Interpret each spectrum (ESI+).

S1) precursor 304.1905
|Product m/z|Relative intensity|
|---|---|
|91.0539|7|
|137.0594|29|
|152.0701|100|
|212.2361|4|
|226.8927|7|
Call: Level 3: related to the [M+H-H2O]+ ion of 3-hydroxydecanoyl dopamine, CCCCCCCC(O)CC(=O)NCCc1ccc(O)c(O)c1, with -H2 (-2.0157 Da). That gives C18H26NO3+. Treat the relationship as a lead only. Retention time: 9.7 min.
Fragment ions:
- 91.0539 C7H7+
- 137.0594 C8H9O2+
- 152.0701 C8H10NO2+

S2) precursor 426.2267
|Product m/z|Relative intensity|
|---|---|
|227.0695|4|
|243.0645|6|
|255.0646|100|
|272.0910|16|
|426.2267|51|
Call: Best ion formula, uncertain: C25H32NO5+. Confidence 0.66. Retention time: 9.6 min.
Fragment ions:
- 243.0645 C14H11O4+
- 255.0646 C15H11O4+
- 272.0910 C15H14NO4+
- 426.2267 precursor

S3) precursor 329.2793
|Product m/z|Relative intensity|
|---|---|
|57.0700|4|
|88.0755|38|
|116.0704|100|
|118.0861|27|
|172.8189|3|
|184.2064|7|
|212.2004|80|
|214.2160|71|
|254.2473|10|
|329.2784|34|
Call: Composition C18H37N2O3+; not identified further. Confidence 0.96. Retention time: 9.5 min.
Fragment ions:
- 88.0755 C4H10NO+
- 116.0704 C5H10NO2+
- 118.0861 C5H12NO2+
- 184.2064 C12H26N+
- 212.2004 C13H26NO+
- 214.2160 C13H28NO+
- 254.2473 C16H32NO+ (loss of C2H5NO2)
- 329.2784 precursor

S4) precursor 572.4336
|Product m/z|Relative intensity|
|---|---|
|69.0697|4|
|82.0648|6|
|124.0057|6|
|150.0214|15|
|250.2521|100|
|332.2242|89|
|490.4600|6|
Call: Composition C32H62NO5S+; not identified further. Likely class: Fatty Acyls. Confidence 0.98. Retention time: 10.4 min.
Fragment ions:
- 82.0648 C5H8N+
- 124.0057 C2H6NO3S+
- 150.0214 C4H8NO3S+
- 250.2521 C17H32N+
- 332.2242 C17H34NO3S+
- 490.4600 C32H60NO2+ (loss of H2O3S)
Structure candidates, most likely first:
- CCCCCC=CCCCCCCCC(=O)NC(CS(=O)(=O)O)C(O)C=CCCCCCCCCCCCC as [M+H]+ (41%)
- CC(C)CCCCCCCCCC=CC(O)C(CS(=O)(=O)O)NC(=O)C(O)CCCCCCCCCCC(C)C as [M+H-H2O]+ (9%)
- not listed (50%)

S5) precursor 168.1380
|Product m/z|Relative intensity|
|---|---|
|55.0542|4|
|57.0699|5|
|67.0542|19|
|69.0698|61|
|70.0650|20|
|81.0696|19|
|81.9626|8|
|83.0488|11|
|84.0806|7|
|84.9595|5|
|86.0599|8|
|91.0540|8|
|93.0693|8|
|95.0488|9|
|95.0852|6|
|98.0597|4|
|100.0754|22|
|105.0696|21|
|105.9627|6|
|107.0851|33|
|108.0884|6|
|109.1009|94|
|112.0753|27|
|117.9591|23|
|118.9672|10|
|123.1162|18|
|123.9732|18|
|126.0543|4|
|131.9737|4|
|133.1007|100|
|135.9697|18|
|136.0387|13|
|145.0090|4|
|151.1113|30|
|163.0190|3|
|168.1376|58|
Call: Composition C10H18NO+; not identified further. Confidence 0.99. Retention time: 9.4 min.
Fragment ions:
- 57.0699 C4H9+
- 67.0542 C5H7+
- 69.0698 C5H9+ (loss of C5H9NO)
- 70.0650 C4H8N+ (loss of C6H10O)
- 81.0696 C6H9+ (loss of C4H9NO)
- 83.0488 C5H7O+ (loss of C5H11N)
- 84.0806 C5H10N+ (loss of C5H8O)
- 86.0599 C4H8NO+ (loss of C6H10)
- 91.0540 C7H7+ (loss of C3H11NO)
- 93.0693 C7H9+ (loss of C3H9NO)
- 95.0488 C6H7O+ (loss of C4H11N)
- 95.0852 C7H11+ (loss of C3H7NO)
- 100.0754 C5H10NO+ (loss of C5H8)
- 105.0696 C8H9+ (loss of C2H9NO)
- 107.0851 C8H11+ (loss of C2H7NO)
- 109.1009 C8H13+ (loss of C2H5NO)
- 112.0753 C6H10NO+ (loss of C4H8)
- 123.1162 C9H15+ (loss of CH3NO)
- 133.1007 C10H13+ (loss of H2O + NH3)
- 151.1113 C10H15O+ (loss of NH3)
- 168.1376 precursor

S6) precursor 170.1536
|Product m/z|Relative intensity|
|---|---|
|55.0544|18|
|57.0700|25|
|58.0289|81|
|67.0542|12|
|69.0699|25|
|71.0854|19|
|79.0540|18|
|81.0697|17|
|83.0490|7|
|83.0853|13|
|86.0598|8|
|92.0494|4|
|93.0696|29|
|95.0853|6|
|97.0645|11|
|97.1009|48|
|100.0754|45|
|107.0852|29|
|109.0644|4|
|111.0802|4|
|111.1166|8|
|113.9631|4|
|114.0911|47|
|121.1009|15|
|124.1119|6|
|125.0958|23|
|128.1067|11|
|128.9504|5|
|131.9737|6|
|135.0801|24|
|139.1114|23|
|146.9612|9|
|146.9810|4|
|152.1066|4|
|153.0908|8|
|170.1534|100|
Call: Composition C10H20NO+; not identified further. Confidence 1.00. Retention time: 9.5 min.
Fragment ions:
- 55.0544 C4H7+
- 57.0700 C4H9+
- 58.0289 C2H4NO+
- 67.0542 C5H7+
- 69.0699 C5H9+
- 71.0854 C5H11+ (loss of C5H9NO)
- 79.0540 C6H7+ (loss of C4H13NO)
- 81.0697 C6H9+ (loss of C4H11NO)
- 83.0490 C5H7O+ (loss of C5H13N)
- 83.0853 C6H11+ (loss of C4H9NO)
- 86.0598 C4H8NO+ (loss of C6H12)
- 93.0696 C7H9+ (loss of C3H11NO)
- 95.0853 C7H11+ (loss of C3H9NO)
- 97.0645 C6H9O+ (loss of C4H11N)
- 97.1009 C7H13+ (loss of C3H7NO)
- 100.0754 C5H10NO+ (loss of C5H10)
- 107.0852 C8H11+ (loss of C2H9NO)
- 111.0802 C7H11O+ (loss of C3H9N)
- 111.1166 C8H15+ (loss of C2H5NO)
- 114.0911 C6H12NO+ (loss of C4H8)
- 121.1009 C9H13+ (loss of CH7NO)
- 124.1119 C8H14N+ (loss of C2H6O)
- 125.0958 C8H13O+ (loss of C2H7N)
- 128.1067 C7H14NO+ (loss of C3H6)
- 139.1114 C9H15O+ (loss of CH5N)
- 170.1534 precursor

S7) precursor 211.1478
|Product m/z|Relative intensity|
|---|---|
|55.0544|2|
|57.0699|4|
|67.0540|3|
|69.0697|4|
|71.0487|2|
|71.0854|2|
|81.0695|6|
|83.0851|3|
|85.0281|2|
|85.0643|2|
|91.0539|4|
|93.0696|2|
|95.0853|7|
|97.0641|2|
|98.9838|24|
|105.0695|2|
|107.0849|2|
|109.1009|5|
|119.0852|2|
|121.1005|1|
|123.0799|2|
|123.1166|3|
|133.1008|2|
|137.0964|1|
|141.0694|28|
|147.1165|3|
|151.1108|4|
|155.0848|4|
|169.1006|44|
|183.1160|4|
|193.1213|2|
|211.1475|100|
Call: Composition C16H19+; not identified further. Confidence 0.96. Retention time: 10.4 min.
Fragment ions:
- 55.0544 C4H7+
- 57.0699 C4H9+
- 67.0540 C5H7+
- 69.0697 C5H9+
- 81.0695 C6H9+
- 83.0851 C6H11+
- 91.0539 C7H7+
- 93.0696 C7H9+
- 95.0853 C7H11+
- 107.0849 C8H11+
- 109.1009 C8H13+
- 119.0852 C9H11+ (loss of C7H8)
- 123.1166 C9H15+ (loss of C7H4)
- 141.0694 C11H9+ (loss of C5H10)
- 147.1165 C11H15+ (loss of C5H4)
- 155.0848 C12H11+ (loss of C4H8)
- 169.1006 C13H13+ (loss of C3H6)
- 183.1160 C14H15+ (loss of C2H4)
- 211.1475 precursor

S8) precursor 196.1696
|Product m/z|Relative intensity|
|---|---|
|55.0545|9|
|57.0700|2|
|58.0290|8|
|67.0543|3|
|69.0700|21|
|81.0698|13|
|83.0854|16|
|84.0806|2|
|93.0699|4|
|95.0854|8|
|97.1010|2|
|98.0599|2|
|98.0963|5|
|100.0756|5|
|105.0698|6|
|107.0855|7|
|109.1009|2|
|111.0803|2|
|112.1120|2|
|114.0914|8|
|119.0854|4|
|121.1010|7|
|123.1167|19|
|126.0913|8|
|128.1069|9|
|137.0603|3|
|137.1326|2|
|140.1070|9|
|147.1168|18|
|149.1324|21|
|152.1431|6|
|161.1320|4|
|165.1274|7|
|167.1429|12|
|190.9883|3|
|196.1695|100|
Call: Composition C12H22NO+; not identified further. Confidence 0.97. Retention time: 10.0 min.
Fragment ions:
- 55.0545 C4H7+
- 57.0700 C4H9+
- 58.0290 C2H4NO+
- 67.0543 C5H7+
- 69.0700 C5H9+
- 81.0698 C6H9+
- 83.0854 C6H11+
- 84.0806 C5H10N+
- 93.0699 C7H9+
- 95.0854 C7H11+
- 97.1010 C7H13+ (loss of C5H9NO)
- 98.0599 C5H8NO+ (loss of C7H14)
- 98.0963 C6H12N+ (loss of C6H10O)
- 100.0756 C5H10NO+ (loss of C7H12)
- 105.0698 C8H9+ (loss of C4H13NO)
- 107.0855 C8H11+ (loss of C4H11NO)
- 109.1009 C8H13+ (loss of C4H9NO)
- 111.0803 C7H11O+ (loss of C5H11N)
- 112.1120 C7H14N+ (loss of C5H8O)
- 114.0914 C6H12NO+ (loss of C6H10)
- 119.0854 C9H11+ (loss of C3H11NO)
- 121.1010 C9H13+ (loss of C3H9NO)
- 123.1167 C9H15+ (loss of C3H7NO)
- 126.0913 C7H12NO+ (loss of C5H10)
- 128.1069 C7H14NO+ (loss of C5H8)
- 137.1326 C10H17+ (loss of C2H5NO)
- 140.1070 C8H14NO+ (loss of C4H8)
- 147.1168 C11H15+ (loss of CH7NO)
- 149.1324 C11H17+ (loss of CH5NO)
- 152.1431 C10H18N+ (loss of C2H4O)
- 161.1320 C12H17+ (loss of H2O + NH3)
- 165.1274 C11H17O+ (loss of CH5N)
- 167.1429 C11H19O+ (loss of CH3N)
- 196.1695 precursor

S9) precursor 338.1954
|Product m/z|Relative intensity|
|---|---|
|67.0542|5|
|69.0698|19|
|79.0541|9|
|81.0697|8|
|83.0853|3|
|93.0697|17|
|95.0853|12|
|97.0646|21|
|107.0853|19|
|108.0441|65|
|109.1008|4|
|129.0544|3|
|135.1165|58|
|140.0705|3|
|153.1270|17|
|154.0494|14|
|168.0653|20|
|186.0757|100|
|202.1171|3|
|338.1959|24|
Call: Level 3: related to the [M+H]+ ion of a known compound, COC(=O)C(OC(=O)CCCCCCCCCO)c1ccccc1, with +N -CH (+0.9952 Da). Likely C18H27NO5, observed as [M+H]+. Treat the relationship as a lead only. Retention time: 9.6 min.
Fragment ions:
- 67.0542 C5H7+
- 69.0698 C5H9+
- 79.0541 C6H7+
- 81.0697 C6H9+
- 83.0853 C6H11+
- 93.0697 C7H9+
- 95.0853 C7H11+
- 97.0646 C6H9O+
- 107.0853 C8H11+
- 108.0441 C6H6NO+
- 109.1008 C8H13+
- 135.1165 C10H15+
- 153.1270 C10H17O+
- 168.0653 C8H10NO3+
- 338.1959 precursor

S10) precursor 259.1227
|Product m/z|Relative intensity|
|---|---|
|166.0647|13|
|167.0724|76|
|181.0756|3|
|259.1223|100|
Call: C18H15N2+; most likely C18H14N2 as [M+H]+. No structure assigned. Likely class: Indoles and derivatives. Confidence 0.99. Retention time: 10.4 min.
Fragment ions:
- 166.0647 C12H8N+ (loss of C6H7N)
- 167.0724 C12H9N+•
- 181.0756 C12H9N2+ (loss of C6H6)
- 259.1223 precursor
Structure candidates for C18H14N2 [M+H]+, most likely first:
- N-phenylcarbazol-9-amine, c1ccc(Nn2c3ccccc3c3ccccc32)cc1 (39%)
- not listed (61%)

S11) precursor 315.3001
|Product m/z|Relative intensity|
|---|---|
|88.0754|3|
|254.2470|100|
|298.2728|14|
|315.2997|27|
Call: C18H39N2O2+; most likely C18H38N2O2 as [M+H]+. No structure assigned. Confidence 0.99. Retention time: 9.4 min.
Fragment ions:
- 254.2470 C16H32NO+ (loss of C2H7NO)
- 298.2728 C18H36NO2+ (loss of NH3)
- 315.2997 precursor
Structure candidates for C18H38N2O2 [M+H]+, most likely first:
- N-[2-(2-hydroxyethylamino)ethyl]tetradecanamide, CCCCCCCCCCCCCC(=O)NCCNCCO (18%)
- not listed (82%)

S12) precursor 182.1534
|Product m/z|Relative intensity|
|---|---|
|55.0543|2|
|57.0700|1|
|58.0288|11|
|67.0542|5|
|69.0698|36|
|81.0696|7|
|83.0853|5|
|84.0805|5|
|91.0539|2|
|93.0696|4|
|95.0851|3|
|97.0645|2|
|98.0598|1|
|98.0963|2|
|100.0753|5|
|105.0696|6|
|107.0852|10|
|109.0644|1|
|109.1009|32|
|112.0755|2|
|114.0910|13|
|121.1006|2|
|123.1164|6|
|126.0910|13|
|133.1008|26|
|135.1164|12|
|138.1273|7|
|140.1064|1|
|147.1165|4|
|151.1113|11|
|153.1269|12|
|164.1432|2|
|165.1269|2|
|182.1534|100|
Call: Composition C11H20NO+; not identified further. Confidence 0.99. Retention time: 9.6 min.
Fragment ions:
- 55.0543 C4H7+
- 57.0700 C4H9+
- 58.0288 C2H4NO+
- 67.0542 C5H7+
- 69.0698 C5H9+
- 81.0696 C6H9+
- 83.0853 C6H11+ (loss of C5H9NO)
- 84.0805 C5H10N+ (loss of C6H10O)
- 91.0539 C7H7+ (loss of C4H13NO)
- 93.0696 C7H9+ (loss of C4H11NO)
- 95.0851 C7H11+ (loss of C4H9NO)
- 97.0645 C6H9O+ (loss of C5H11N)
- 98.0963 C6H12N+ (loss of C5H8O)
- 100.0753 C5H10NO+ (loss of C6H10)
- 105.0696 C8H9+ (loss of C3H11NO)
- 107.0852 C8H11+ (loss of C3H9NO)
- 109.1009 C8H13+ (loss of C3H7NO)
- 112.0755 C6H10NO+ (loss of C5H10)
- 114.0910 C6H12NO+ (loss of C5H8)
- 121.1006 C9H13+ (loss of C2H7NO)
- 123.1164 C9H15+ (loss of C2H5NO)
- 126.0910 C7H12NO+ (loss of C4H8)
- 133.1008 C10H13+ (loss of CH7NO)
- 135.1164 C10H15+ (loss of CH5NO)
- 138.1273 C9H16N+ (loss of C2H4O)
- 147.1165 C11H15+ (loss of H2O + NH3)
- 151.1113 C10H15O+ (loss of CH5N)
- 153.1269 C10H17O+ (loss of CH3N)
- 164.1432 C11H18N+ (loss of H2O)
- 165.1269 C11H17O+ (loss of NH3)
- 182.1534 precursor

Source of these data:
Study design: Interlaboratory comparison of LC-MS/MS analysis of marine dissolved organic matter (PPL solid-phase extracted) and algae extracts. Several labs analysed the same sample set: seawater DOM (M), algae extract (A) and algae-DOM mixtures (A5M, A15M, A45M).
Sample metadata: run type: pooled QC; method: laboratory 16
Project: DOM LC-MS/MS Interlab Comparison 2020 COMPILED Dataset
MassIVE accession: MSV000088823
